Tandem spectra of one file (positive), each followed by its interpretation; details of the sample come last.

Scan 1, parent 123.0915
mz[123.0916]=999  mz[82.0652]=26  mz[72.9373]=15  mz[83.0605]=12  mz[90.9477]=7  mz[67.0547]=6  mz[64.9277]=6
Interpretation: Peaks explained: 83.0605 C4H7N2+, 82.0652 C5H8N+, 67.0547 C5H7+. Composition C7H11N2+; not identified further. tR 706 s.

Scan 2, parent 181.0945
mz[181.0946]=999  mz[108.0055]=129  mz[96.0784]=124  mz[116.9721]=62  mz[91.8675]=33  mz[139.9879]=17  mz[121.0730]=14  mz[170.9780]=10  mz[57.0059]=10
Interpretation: Ion C7H14N2NaO2+, likely [M+Na]+ of C7H14N2O2; structure open. tR 705 s.
Structure candidates for C7H14N2O2 [M+Na]+, most likely first: N-(diethylcarbamoyl)acetamide, CCN(CC)C(=O)NC(C)=O 0.28; other 0.72

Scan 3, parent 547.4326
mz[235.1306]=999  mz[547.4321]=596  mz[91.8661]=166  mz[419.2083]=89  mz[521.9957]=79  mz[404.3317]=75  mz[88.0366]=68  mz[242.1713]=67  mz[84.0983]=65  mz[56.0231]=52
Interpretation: Unassigned. tR 592 s.

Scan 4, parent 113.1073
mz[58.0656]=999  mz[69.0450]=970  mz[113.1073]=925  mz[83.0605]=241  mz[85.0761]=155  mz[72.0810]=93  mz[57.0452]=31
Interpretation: Ion C6H13N2+, likely [M+H]+ of C6H12N2; structure open. Likely class: Organonitrogen compounds. tR 707 s.
Structure candidates for C6H13N2 [M]+, most likely first: cyanomethyl-ethyl-dimethylazanium, CC[N+](C)(C)CC#N 0.15; other 0.85

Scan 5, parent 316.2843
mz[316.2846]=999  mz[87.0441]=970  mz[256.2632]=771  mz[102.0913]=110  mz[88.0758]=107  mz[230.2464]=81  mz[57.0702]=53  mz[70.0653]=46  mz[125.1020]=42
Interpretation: Peaks explained: 256.2632 C16H34NO+, 87.0441 C4H7O2+. Ion C18H38NO3+, likely [M+H]+ of C18H37NO3; structure open. tR 714 s.
Structure candidates for C18H37NO3 [M+H]+, most likely first: 2-[dodecyl(2-hydroxyethyl)amino]ethyl acetate, CCCCCCCCCCCCN(CCO)CCOC(C)=O 0.57; other 0.43

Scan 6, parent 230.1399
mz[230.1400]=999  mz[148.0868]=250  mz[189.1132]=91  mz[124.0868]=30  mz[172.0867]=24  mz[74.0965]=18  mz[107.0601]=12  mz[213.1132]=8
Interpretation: Assigned ions: 189.1132 C10H13N4+, 148.0868 C8H10N3+, 124.0868 C6H10N3+. Composition C12H16N5+; not identified further. tR 708 s.

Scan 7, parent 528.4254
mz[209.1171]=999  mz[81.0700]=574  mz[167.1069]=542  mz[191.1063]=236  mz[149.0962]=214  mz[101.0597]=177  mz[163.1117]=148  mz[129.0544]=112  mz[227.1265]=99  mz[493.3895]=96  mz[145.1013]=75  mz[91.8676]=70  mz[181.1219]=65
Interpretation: Composition C30H58NO6+; not identified further. tR 554 s.

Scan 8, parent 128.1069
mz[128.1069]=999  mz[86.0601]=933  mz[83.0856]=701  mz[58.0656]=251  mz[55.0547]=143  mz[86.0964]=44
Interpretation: Composition C7H14NO+; not identified further. tR 709 s.

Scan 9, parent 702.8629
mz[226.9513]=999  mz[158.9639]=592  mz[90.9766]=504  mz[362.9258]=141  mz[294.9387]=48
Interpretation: No confident match or formula. tR 711 s.

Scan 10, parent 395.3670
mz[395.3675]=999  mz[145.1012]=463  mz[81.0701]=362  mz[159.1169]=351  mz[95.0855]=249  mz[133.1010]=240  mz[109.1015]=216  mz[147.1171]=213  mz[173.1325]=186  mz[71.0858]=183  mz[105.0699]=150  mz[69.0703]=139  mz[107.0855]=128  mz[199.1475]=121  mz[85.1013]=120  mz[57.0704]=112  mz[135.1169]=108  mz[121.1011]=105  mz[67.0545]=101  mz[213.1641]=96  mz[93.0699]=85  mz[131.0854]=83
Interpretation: Peaks explained: 159.1169 C12H15+, 145.1012 C11H13+, 133.1010 C10H13+, 109.1015 C8H13+, 95.0855 C7H11+, 81.0701 C6H9+. Composition C29H47+; not identified further. tR 596 s.

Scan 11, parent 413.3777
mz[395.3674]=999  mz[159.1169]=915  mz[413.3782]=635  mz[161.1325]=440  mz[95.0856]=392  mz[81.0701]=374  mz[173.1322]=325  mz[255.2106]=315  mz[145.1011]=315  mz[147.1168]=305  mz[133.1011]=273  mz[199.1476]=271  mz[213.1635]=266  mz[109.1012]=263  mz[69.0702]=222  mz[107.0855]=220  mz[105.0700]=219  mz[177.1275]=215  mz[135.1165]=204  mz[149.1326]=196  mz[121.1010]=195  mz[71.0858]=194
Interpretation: Fragment formulas: 395.3674 C29H47+, 161.1325 C12H17+, 159.1169 C12H15+. Level 3: related to the [M+H-H2O]+ ion of 7alpha-Hydroxycholesterol, CC(C)CCCC(C)C1CCC2C3C(O)C=C4CC(O)CCC4(C)C3CCC12C, with +C2H4 (+28.0313 Da). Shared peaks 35, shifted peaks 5. Ion formula C29H49O+. tR 549 s.

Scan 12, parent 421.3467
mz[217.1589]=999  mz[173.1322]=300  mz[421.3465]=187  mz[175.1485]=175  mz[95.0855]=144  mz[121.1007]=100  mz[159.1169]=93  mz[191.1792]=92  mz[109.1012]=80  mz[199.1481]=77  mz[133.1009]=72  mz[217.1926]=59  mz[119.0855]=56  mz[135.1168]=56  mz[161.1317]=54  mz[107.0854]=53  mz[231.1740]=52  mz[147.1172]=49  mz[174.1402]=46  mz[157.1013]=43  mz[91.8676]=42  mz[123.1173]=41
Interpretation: Main product ions: 217.1589 C15H21O+, 175.1485 C13H19+, 173.1322 C13H17+. Composition C30H45O+; not identified further. Likely class: Prenol lipids. tR 563 s.

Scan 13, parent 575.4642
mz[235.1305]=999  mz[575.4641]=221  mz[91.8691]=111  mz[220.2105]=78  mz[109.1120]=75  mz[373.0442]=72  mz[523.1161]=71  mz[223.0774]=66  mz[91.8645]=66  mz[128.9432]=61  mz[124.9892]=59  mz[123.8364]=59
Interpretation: Unknown. tR 620 s.

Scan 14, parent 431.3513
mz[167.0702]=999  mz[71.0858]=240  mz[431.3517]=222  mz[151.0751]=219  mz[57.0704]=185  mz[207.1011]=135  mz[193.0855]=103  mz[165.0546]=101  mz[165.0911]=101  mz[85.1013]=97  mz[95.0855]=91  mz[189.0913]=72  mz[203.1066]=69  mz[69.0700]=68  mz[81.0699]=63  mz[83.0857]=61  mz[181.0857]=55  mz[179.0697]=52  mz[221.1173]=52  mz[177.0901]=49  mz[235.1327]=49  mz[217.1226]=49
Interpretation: Composition C28H47O3+; not identified further. tR 587 s.

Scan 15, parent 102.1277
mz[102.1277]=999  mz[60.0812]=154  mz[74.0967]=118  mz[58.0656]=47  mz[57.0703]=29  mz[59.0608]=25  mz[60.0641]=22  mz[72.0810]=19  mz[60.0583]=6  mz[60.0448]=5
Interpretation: Composition C6H16N+; not identified further. Likely class: Organonitrogen compounds. tR 708 s.

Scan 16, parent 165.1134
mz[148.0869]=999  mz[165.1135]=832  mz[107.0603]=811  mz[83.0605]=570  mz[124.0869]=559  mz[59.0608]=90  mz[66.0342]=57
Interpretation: Assigned ions: 148.0869 C8H10N3+, 107.0603 C6H7N2+. Composition C8H13N4+; not identified further. tR 708 s.

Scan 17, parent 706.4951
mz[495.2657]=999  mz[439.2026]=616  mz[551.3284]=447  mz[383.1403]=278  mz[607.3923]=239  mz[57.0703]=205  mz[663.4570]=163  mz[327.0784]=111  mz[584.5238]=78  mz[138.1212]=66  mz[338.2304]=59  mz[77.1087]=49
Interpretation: No annotation. tR 637 s.

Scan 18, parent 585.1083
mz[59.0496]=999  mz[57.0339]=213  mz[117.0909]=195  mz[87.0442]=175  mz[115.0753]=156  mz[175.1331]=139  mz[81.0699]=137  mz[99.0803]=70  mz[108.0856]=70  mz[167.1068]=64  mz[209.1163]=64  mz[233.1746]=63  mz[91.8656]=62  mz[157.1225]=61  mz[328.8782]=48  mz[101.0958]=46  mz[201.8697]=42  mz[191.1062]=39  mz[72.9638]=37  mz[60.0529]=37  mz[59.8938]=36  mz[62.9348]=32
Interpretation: Ion C24H25O17+; neutral C24H24O17, RDBE 13; structure open. tR 597 s.

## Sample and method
Source given for the study: environmental samples
Acquired on: Q Exactive
Run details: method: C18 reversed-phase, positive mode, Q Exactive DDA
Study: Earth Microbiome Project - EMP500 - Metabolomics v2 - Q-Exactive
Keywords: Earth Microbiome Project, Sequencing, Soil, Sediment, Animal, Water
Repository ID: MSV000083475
